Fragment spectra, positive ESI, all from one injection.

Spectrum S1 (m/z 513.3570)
79.0544 | 9999 "C6H7+"
81.0700 | 4653 "C6H9+"
91.0542 | 4948 "C7H7+"
93.0699 | 9623 "C7H9+"
95.0855 | 2990 "C7H11+"
105.0699 | 4030 "C8H9+"
119.0855 | 2768 "C9H11+"
121.1012 | 3857 "C9H13+"
147.1168 | 3488 "C11H15+"
513.3572 | 6181 "C32H49O5+ precursor"
Annotation: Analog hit: Enoxolone | CC1(C(=O)O)CCC2(C)CCC3(C)C(=C2C1)CC(=O)C1C2(C)CCC(O)C(C)(C)C2CCC13C | [M+H]+ | delta +42.0106 | +C2H2O. That gives C32H48O5 ([M+H]+). The formula is firmer than the structure. Eluted at 788 s.

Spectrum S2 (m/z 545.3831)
79.0544 | 3972 "C6H7+"
81.0700 | 6410 "C6H9+"
93.0699 | 4428 "C7H9+"
95.0855 | 4912 "C7H11+"
107.0855 | 3645 "C8H11+"
109.1012 | 3296 "C8H13+"
119.0855 | 3440 "C9H11+"
267.1587 | 3142 "C15H23O4+"
527.3726 | 6694 "C33H51O5+ (loss of H2O)"
545.3844 | 9999 "C33H53O6+ precursor"
Annotation: Ion formula C33H53O6+; adduct and structure open. Eluted at 795 s.

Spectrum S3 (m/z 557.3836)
79.0544 | 3701 "C6H7+"
81.0701 | 4299 "C6H9+"
93.0699 | 4174 "C7H9+"
95.0855 | 3408 "C7H11+"
105.0699 | 3559 "C8H9+"
119.0856 | 3811 "C9H11+"
147.1168 | 3371 "C11H15+"
171.1168 | 3288 "C13H15+"
539.3730 | 9999 "C34H51O5+ (loss of H2O)"
557.3842 | 4333 "C34H53O6+ precursor"
Annotation: Ion formula C34H53O6+; adduct and structure open. Eluted at 738 s.

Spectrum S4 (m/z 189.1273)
91.0543 | 6235 "C7H7+ (loss of C6H10O)"
105.0699 | 2484 "C8H9+ (loss of C5H8O)"
119.0856 | 1095 "C9H11+ (loss of C4H6O)"
129.0699 | 3203 "C10H9+ (loss of C3H8O)"
143.0857 | 1557 "C11H11+ (loss of C2H6O)"
145.1013 | 2322 "C11H13+ (loss of C2H4O)"
147.1169 | 1142 "C11H15+ (loss of C2H2O)"
161.1326 | 1498 "C12H17+ (loss of CO)"
171.1169 | 5722 "C13H15+ (loss of H2O)"
189.1275 | 9999 "C13H17O+ precursor"
Annotation: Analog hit: Dihydrojasmonic Acid | CCCCCC1C(=O)CCC1CC(=O)O | [M+H-2H2O]+ | delta +12.0000 | +C. Ion formula C13H17O+. The link is tentative. Eluted at 732 s.

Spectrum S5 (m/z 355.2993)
81.0700 | 3598 "C6H9+"
93.0699 | 1911 "C7H9+"
95.0492 | 3032 "C6H7O+"
95.0855 | 4074 "C7H11+"
107.0855 | 2641 "C8H11+"
109.1012 | 3332 "C8H13+"
119.0856 | 1986 "C9H11+"
121.1012 | 2204 "C9H13+"
337.2886 | 2778 "C25H37+ (loss of H2O)"
355.2999 | 9999 "C25H39O+ precursor"
Annotation: Ion formula C25H39O+; adduct and structure open. Eluted at 802 s.

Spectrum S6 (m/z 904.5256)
81.0337 | 4831 "C5H5O+"
81.0700 | 4104 "C6H9+"
91.0542 | 2932 "C7H7+"
93.0699 | 3523 "C7H9+"
95.0855 | 3108 "C7H11+"
193.1223 | 5595 "C12H17O2+"
211.1329 | 7079 "C12H19O3+"
285.1692 | 7690 "C15H25O5+"
335.2578 | 7099 "C21H35O3+"
545.3836 | 9999 "C33H53O6+"
Annotation: Ion C45H78NO17+, likely [M+NH4]+ of C45H74O17; structure open. Eluted at 727 s.

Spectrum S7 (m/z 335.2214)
79.0544 | 3676 "C6H7+"
81.0700 | 5956 "C6H9+"
83.0493 | 9931 "C5H7O+"
91.0542 | 3657 "C7H7+"
93.0699 | 4821 "C7H9+"
95.0855 | 4523 "C7H11+"
111.0441 | 9999 "C6H7O2+"
271.1691 | 3906 "C18H23O2+ (loss of C2H8O2)"
289.1794 | 5717 "C18H25O3+ (loss of C2H6O)"
317.2110 | 4216 "C20H29O3+ (loss of H2O)"
Annotation: Ion formula C20H31O4+; adduct and structure open. Eluted at 742 s.

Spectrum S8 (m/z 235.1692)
79.0544 | 1440 "C6H7+"
91.0542 | 2120 "C7H7+"
93.0699 | 2290 "C7H9+"
105.0699 | 2453 "C8H9+"
119.0856 | 1615 "C9H11+"
147.1168 | 9999 "C11H15+ (loss of C4H8O2)"
161.1325 | 2221 "C12H17+ (loss of C3H6O2)"
171.1169 | 3825 "C13H15+ (loss of C2H8O2)"
189.1274 | 3774 "C13H17O+ (loss of C2H6O)"
235.1693 | 1765 "C15H23O2+ precursor"
Annotation: Ion formula C15H23O2+; adduct and structure open. Eluted at 732 s.

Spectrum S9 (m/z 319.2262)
79.0544 | 4699 "C6H7+"
81.0700 | 6723 "C6H9+"
93.0699 | 5790 "C7H9+"
107.0491 | 5146 "C7H7O+"
107.0855 | 5937 "C8H11+"
131.0855 | 7465 "C10H11+"
133.0648 | 9999 "C9H9O+"
149.0961 | 9013 "C10H13O+"
177.0910 | 8905 "C11H13O2+"
319.2263 | 6987 "C20H31O3+ precursor"
Annotation: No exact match. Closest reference: FA 18:4 ethyl ester ([M+H]+ 305.2475), shifted by +13.9793 (+O -H2). That gives C20H30O3 ([M+H]+). Treat the relationship as a lead only. Eluted at 779 s.

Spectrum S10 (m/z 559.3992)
79.0544 | 8212 "C6H7+"
81.0700 | 7807 "C6H9+"
91.0542 | 5727 "C7H7+"
93.0699 | 9999 "C7H9+"
95.0855 | 6264 "C7H11+"
105.0699 | 4902 "C8H9+"
147.1167 | 4914 "C11H15+"
281.1740 | 5092 "C16H25O4+"
335.2578 | 5092 "C21H35O3+"
541.3891 | 5937 "C34H53O5+ (loss of H2O)"
Annotation: Tentative composition C34H55O6+. Eluted at 790 s.

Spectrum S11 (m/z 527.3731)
81.0701 | 2014 "C6H9+"
93.0699 | 1677 "C7H9+"
95.0856 | 1584 "C7H11+"
105.0699 | 1444 "C8H9+"
131.0856 | 1863 "C10H11+"
145.1012 | 1804 "C11H13+"
157.1013 | 1637 "C12H13+"
171.1169 | 1597 "C13H15+"
435.3263 | 2378 "C30H43O2+ (loss of C3H8O3)"
527.3732 | 9999 "C33H51O5+ precursor"
Annotation: Ion formula C33H51O5+; adduct and structure open. Eluted at 760 s.

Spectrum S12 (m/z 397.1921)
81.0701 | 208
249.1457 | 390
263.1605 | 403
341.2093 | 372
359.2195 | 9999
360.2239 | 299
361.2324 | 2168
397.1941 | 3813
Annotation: Unassigned. Eluted at 749 s.

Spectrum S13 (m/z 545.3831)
79.0544 | 4272 "C6H7+"
81.0700 | 6147 "C6H9+"
91.0543 | 3584 "C7H7+"
93.0699 | 5497 "C7H9+"
95.0856 | 5082 "C7H11+"
105.0699 | 3764 "C8H9+"
107.0855 | 4292 "C8H11+"
119.0856 | 3657 "C9H11+"
527.3734 | 6176 "C33H51O5+ (loss of H2O)"
545.3848 | 9999 "C33H53O6+ precursor"
Annotation: Ion formula C33H53O6+; adduct and structure open. Eluted at 739 s.

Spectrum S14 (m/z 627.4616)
79.0544 | 6811 "C6H7+"
81.0700 | 9999 "C6H9+"
91.0542 | 5117 "C7H7+"
93.0699 | 7865 "C7H9+"
95.0855 | 7099 "C7H11+"
105.0699 | 5766 "C8H9+"
107.0855 | 5917 "C8H11+"
119.0855 | 4956 "C9H11+"
275.2001 | 7641 "C18H27O2+"
335.2578 | 5527 "C21H35O3+"
Annotation: Tentative composition C39H63O6+. Eluted at 776 s.

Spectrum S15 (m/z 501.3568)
79.0544 | 7416 "C6H7+"
81.0700 | 6977 "C6H9+"
91.0542 | 3271 "C7H7+"
93.0699 | 9999 "C7H9+"
95.0855 | 2812 "C7H11+"
105.0699 | 2088 "C8H9+"
107.0855 | 3283 "C8H11+"
121.1011 | 5488 "C9H13+"
149.1324 | 2685 "C11H17+"
501.3570 | 9833 "C31H49O5+ precursor"
Annotation: Ion formula C31H49O5+; adduct and structure open. Eluted at 772 s.

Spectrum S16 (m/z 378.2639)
79.0544 | 1731 "C6H7+"
81.0700 | 2481 "C6H9+"
97.1012 | 2347 "C7H13+"
125.0961 | 2247 "C8H13O+"
138.1277 | 2163 "C9H16N+"
273.1848 | 1953 "C18H25O2+"
290.2112 | 1706 "C18H28NO2+ (loss of C4H8O2)"
319.2267 | 4519 "C20H31O3+ (loss of C2H5NO)"
336.2531 | 1793 "C20H34NO3+ (loss of C2H2O)"
378.2641 | 9999 "C22H36NO4+ precursor"
Annotation: Ion formula C22H36NO4+; adduct and structure open. Eluted at 769 s.

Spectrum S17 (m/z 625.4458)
81.0700 | 8188 "C6H9+"
91.0542 | 6630 "C7H7+"
93.0699 | 6235 "C7H9+"
95.0855 | 6586 "C7H11+"
105.0699 | 8720 "C8H9+"
119.0855 | 6523 "C9H11+"
133.1011 | 6557 "C10H13+"
275.2002 | 7533 "C18H27O2+"
607.4361 | 7753 "C39H59O5+ (loss of H2O)"
625.4468 | 9999 "C39H61O6+ precursor"
Annotation: Tentative composition C39H61O6+. Eluted at 797 s.

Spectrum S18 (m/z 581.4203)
79.0544 | 8227 "C6H7+"
81.0700 | 5927 "C6H9+"
91.0542 | 5097 "C7H7+"
93.0699 | 9057 "C7H9+"
95.0855 | 4350 "C7H11+"
105.0699 | 4780 "C8H9+"
121.1012 | 5624 "C9H13+"
145.1013 | 5288 "C11H13+"
275.2003 | 5351 "C18H27O2+"
581.4204 | 9999 "C37H57O5+ precursor"
Annotation: The ion is best explained as C37H57O5+. Eluted at 783 s.

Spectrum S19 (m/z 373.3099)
81.0700 | 8876 "C6H9+"
93.0699 | 3869 "C7H9+"
95.0492 | 6703 "C6H7O+"
95.0855 | 9999 "C7H11+"
107.0855 | 4824 "C8H11+"
109.1012 | 7690 "C8H13+"
121.1012 | 4089 "C9H13+"
123.1168 | 4772 "C9H15+"
135.1167 | 3918 "C10H15+"
373.3105 | 7367 "C25H41O2+ precursor"
Annotation: Ion formula C25H41O2+; adduct and structure open. Class: Prenol lipids. Eluted at 803 s.

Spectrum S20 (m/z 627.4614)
79.0544 | 6796 "C6H7+"
81.0700 | 9999 "C6H9+"
91.0542 | 5175 "C7H7+"
93.0699 | 7572 "C7H9+"
95.0856 | 7265 "C7H11+"
105.0699 | 5283 "C8H9+"
107.0855 | 5551 "C8H11+"
119.0856 | 4943 "C9H11+"
275.2003 | 6967 "C18H27O2+"
627.4617 | 4821 "C39H63O6+ precursor"
Annotation: Tentative composition C39H63O6+. Eluted at 737 s.

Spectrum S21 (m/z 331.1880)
71.0859 | 706 "C5H11+"
81.0700 | 838 "C6H9+"
85.0649 | 1400 "C5H9O+"
95.0855 | 803 "C7H11+"
99.0440 | 814 "C5H7O2+"
127.0391 | 7768 "C6H7O3+"
211.0958 | 1383 "C11H15O4+"
313.1768 | 5742 "C18H26NaO3+ (loss of H2O)"
313.2733 | 646
331.1880 | 9999 "C18H28NaO4+ precursor"
Annotation: Ion C18H28NaO4+, likely [M+Na]+ of C18H28O4; structure open. Eluted at 717 s.

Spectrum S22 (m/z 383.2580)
93.0699 | 7719 "C7H9+"
105.0699 | 6323 "C8H9+"
107.0855 | 4440 "C8H11+"
119.0855 | 5161 "C9H11+"
121.1011 | 4482 "C9H13+"
151.0754 | 4255 "C9H11O2+"
157.1013 | 4582 "C12H13+"
165.0910 | 6274 "C10H13O2+"
221.1537 | 9999 "C14H21O2+"
383.2575 | 5488 "C25H35O3+ precursor"
Annotation: Ion formula C25H35O3+; adduct and structure open. Eluted at 774 s.

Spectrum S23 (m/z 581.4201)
79.0544 | 8788 "C6H7+"
81.0701 | 8681 "C6H9+"
91.0543 | 5385 "C7H7+"
93.0699 | 9481 "C7H9+"
105.0699 | 5639 "C8H9+"
119.0856 | 4763 "C9H11+"
121.1012 | 5200 "C9H13+"
145.1012 | 5180 "C11H13+"
275.2003 | 8676 "C18H27O2+"
581.4209 | 9999 "C37H57O5+ precursor"
Annotation: Formula only (level 4): ion C37H57O5+; adduct uncertain. Eluted at 735 s.

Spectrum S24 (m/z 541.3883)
79.0544 | 9540 "C6H7+"
81.0700 | 6625 "C6H9+"
91.0543 | 6357 "C7H7+"
93.0699 | 9999 "C7H9+"
95.0855 | 5263 "C7H11+"
105.0699 | 5561 "C8H9+"
107.0855 | 3750 "C8H11+"
119.0855 | 3569 "C9H11+"
147.1168 | 4248 "C11H15+"
541.3891 | 8998 "C34H53O5+ precursor"
Annotation: Ion formula C34H53O5+; adduct and structure open. Eluted at 790 s.

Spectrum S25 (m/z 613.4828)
79.0544 | 2995 "C6H7+"
81.0700 | 6786 "C6H9+"
93.0699 | 4316 "C7H9+"
95.0855 | 5600 "C7H11+"
107.0855 | 3332 "C8H11+"
109.1012 | 3608 "C8H13+"
119.0855 | 3315 "C9H11+"
121.1012 | 3037 "C9H13+"
133.1012 | 2939 "C10H13+"
613.4832 | 9999 "C39H65O5+ precursor"
Annotation: Ion formula C39H65O5+; adduct and structure open. Class: Glycerolipids. Eluted at 752 s.

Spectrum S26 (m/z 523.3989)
71.0858 | 2179 "C5H11+"
81.0336 | 4399 "C5H5O+"
81.0700 | 3142 "C6H9+"
83.0856 | 3291 "C6H11+"
85.0284 | 1883 "C4H5O2+"
95.0491 | 1958 "C6H7O+"
95.0855 | 3340 "C7H11+"
193.1222 | 5219 "C12H17O2+"
211.1328 | 4802 "C12H19O3+"
523.3990 | 9999 "C31H55O6+ precursor"
Annotation: Ion formula C31H55O6+; adduct and structure open. Eluted at 791 s.

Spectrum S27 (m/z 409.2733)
81.0701 | 3342 "C6H9+"
93.0699 | 5102 "C7H9+"
95.0492 | 3960 "C6H7O+"
95.0855 | 3110 "C7H11+"
105.0699 | 5537 "C8H9+"
119.0856 | 4545 "C9H11+"
145.1012 | 3864 "C11H13+"
165.0910 | 5912 "C10H13O2+"
221.1537 | 9999 "C14H21O2+"
409.2744 | 3403 "C27H37O3+ precursor"
Annotation: Ion C27H37O3+, likely [M+H]+ of C27H36O3; structure open. Class: Prenol lipids. Eluted at 798 s.
Ranked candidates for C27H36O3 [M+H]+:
  Apo-10'-violaxanthal, CC(C=CC=O)=CC=CC=C(C)C=CC=C(C)C=CC12OC1(C)CC(O)CC2(C)C (0.23)
  CC(C=CC=O)=CC=CC=C(C)C=CC=C(C)C1C=C2C(C)(C)CC(O)CC2(C)O1 (in silico) (0.05)
  CC(=O)CCCC(C)(C)C(=O)C=CC(C)=CC=CC(C)=CC=CC=C(C)C=CC=O (0.03)
  not listed (0.69)

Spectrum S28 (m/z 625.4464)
81.0701 | 9999 "C6H9+"
91.0543 | 6176 "C7H7+"
93.0700 | 7040 "C7H9+"
95.0856 | 6655 "C7H11+"
105.0699 | 7655 "C8H9+"
119.0856 | 6274 "C9H11+"
133.1012 | 6420 "C10H13+"
145.1013 | 5829 "C11H13+"
607.4360 | 6860 "C39H59O5+ (loss of H2O)"
625.4476 | 9857 "C39H61O6+ precursor"
Annotation: Tentative composition C39H61O6+. Eluted at 760 s.

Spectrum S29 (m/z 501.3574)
79.0544 | 6410 "C6H7+"
81.0700 | 6923 "C6H9+"
91.0542 | 2961 "C7H7+"
93.0699 | 8647 "C7H9+"
95.0855 | 2790 "C7H11+"
105.0700 | 2397 "C8H9+"
107.0856 | 3269 "C8H11+"
121.1013 | 4704 "C9H13+"
149.1327 | 2423 "C11H17+"
501.3576 | 9999 "C31H49O5+ precursor"
Annotation: Ion formula C31H49O5+; adduct and structure open. Eluted at 735 s.

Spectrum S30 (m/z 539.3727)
79.0544 | 4851 "C6H7+"
81.0700 | 4754 "C6H9+"
91.0542 | 4473 "C7H7+"
93.0699 | 4593 "C7H9+"
105.0699 | 4702 "C8H9+"
119.0856 | 4191 "C9H11+"
145.1011 | 3980 "C11H13+"
183.1168 | 4263 "C14H15+"
447.3264 | 4754 "C31H43O2+ (loss of C3H8O3)"
539.3770 | 9999 "C34H51O5+ precursor"
Annotation: Ion formula C34H51O5+; adduct and structure open. Eluted at 740 s.

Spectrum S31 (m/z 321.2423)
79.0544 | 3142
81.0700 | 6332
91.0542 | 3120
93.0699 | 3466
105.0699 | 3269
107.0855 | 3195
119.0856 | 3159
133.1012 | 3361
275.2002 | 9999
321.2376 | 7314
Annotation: No annotation. Eluted at 767 s.

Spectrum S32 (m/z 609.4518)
81.0701 | 2885 "C6H9+"
95.0855 | 2976 "C7H11+"
145.1012 | 1857 "C11H13+"
157.1014 | 1910 "C12H13+"
169.1012 | 1953 "C13H13+"
183.1169 | 2185 "C14H15+"
197.1325 | 2021 "C15H17+"
517.4043 | 2325 "C36H53O2+ (loss of C3H8O3)"
591.4410 | 2069 "C39H59O4+ (loss of H2O)"
609.4517 | 9999 "C39H61O5+ precursor"
Annotation: Ion formula C39H61O5+; adduct and structure open. Eluted at 752 s.

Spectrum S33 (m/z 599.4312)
79.0544 | 8930 "C6H7+"
81.0700 | 9999 "C6H9+"
91.0542 | 6039 "C7H7+"
93.0699 | 9589 "C7H9+"
95.0855 | 6625 "C7H11+"
105.0699 | 6074 "C8H9+"
107.0855 | 5356 "C8H11+"
119.0855 | 5810 "C9H11+"
121.1012 | 6450 "C9H13+"
275.2002 | 7411 "C18H27O2+"
Annotation: The ion is best explained as C37H59O6+. Eluted at 734 s.

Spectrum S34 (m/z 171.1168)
91.0543 | 655 "C7H7+ (loss of C6H8)"
105.0701 | 204
115.0541 | 265 "C9H7+ (loss of C4H8)"
117.0698 | 487 "C9H9+ (loss of C4H6)"
128.0621 | 499
129.0699 | 5112 "C10H9+ (loss of C3H6)"
142.0778 | 176
143.0856 | 2597 "C11H11+ (loss of C2H4)"
156.0936 | 394
171.1169 | 9999 "C13H15+ precursor"
Annotation: Ion formula C13H15+; adduct and structure open. May be an in-source fragment. Eluted at 731 s.

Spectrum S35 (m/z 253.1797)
79.0545 | 6777 "C6H7+"
81.0701 | 3283 "C6H9+"
83.0493 | 2358 "C5H7O+"
91.0543 | 5214 "C7H7+"
93.0699 | 9999 "C7H9+"
105.0699 | 4362 "C8H9+"
119.0856 | 2607 "C9H11+"
129.0698 | 2517 "C10H9+"
147.1169 | 7450 "C11H15+"
171.1169 | 5146 "C13H15+ (loss of C2H10O3)"
Annotation: Ion formula C15H25O3+; adduct and structure open. Eluted at 731 s.

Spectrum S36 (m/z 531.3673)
79.0544 | 9203 "C6H7+"
81.0700 | 5961 "C6H9+"
91.0542 | 5400 "C7H7+"
93.0699 | 9999 "C7H9+"
95.0856 | 4689 "C7H11+"
105.0699 | 4694 "C8H9+"
121.1012 | 3928 "C9H13+"
147.1169 | 4184 "C11H15+"
307.2260 | 4404 "C19H31O3+"
513.3573 | 6406 "C32H49O5+ (loss of H2O)"
Annotation: Ion formula C32H51O6+; adduct and structure open. Eluted at 789 s.

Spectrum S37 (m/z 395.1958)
81.0701 | 302
95.0857 | 251
133.1009 | 204
247.1304 | 1835 "C13H20NaO3+"
341.2089 | 9999
359.2196 | 9774 "C20H32NaO4+ (loss of HCl)"
395.1964 | 5410 "C20H33ClNaO4+ precursor"
Annotation: Ion C20H33ClNaO4+, likely [M+Na]+ of C20H33ClO4; structure open. Eluted at 781 s.

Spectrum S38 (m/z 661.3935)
79.0544 | 7670 "C6H7+"
81.0337 | 9999 "C5H5O+"
81.0701 | 6616 "C6H9+"
91.0543 | 5908 "C7H7+"
93.0700 | 8261 "C7H9+"
105.0699 | 4646 "C8H9+"
121.1012 | 5239 "C9H13+"
193.1224 | 5683 "C12H17O2+"
211.1328 | 6718 "C12H19O3+"
661.3950 | 6508 "C37H57O10+ precursor"
Annotation: Ion formula C37H57O10+; adduct and structure open. Eluted at 723 s.

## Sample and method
Organism or sample type: Solanum lycopersicum
Instrument: Q Exactive
Time: 3 days post planting
Method: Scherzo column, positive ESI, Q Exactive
Extract: methanol-water (1:1)
Material: Seedling
Study: Tomato Endophyte Positive Mode
MassIVE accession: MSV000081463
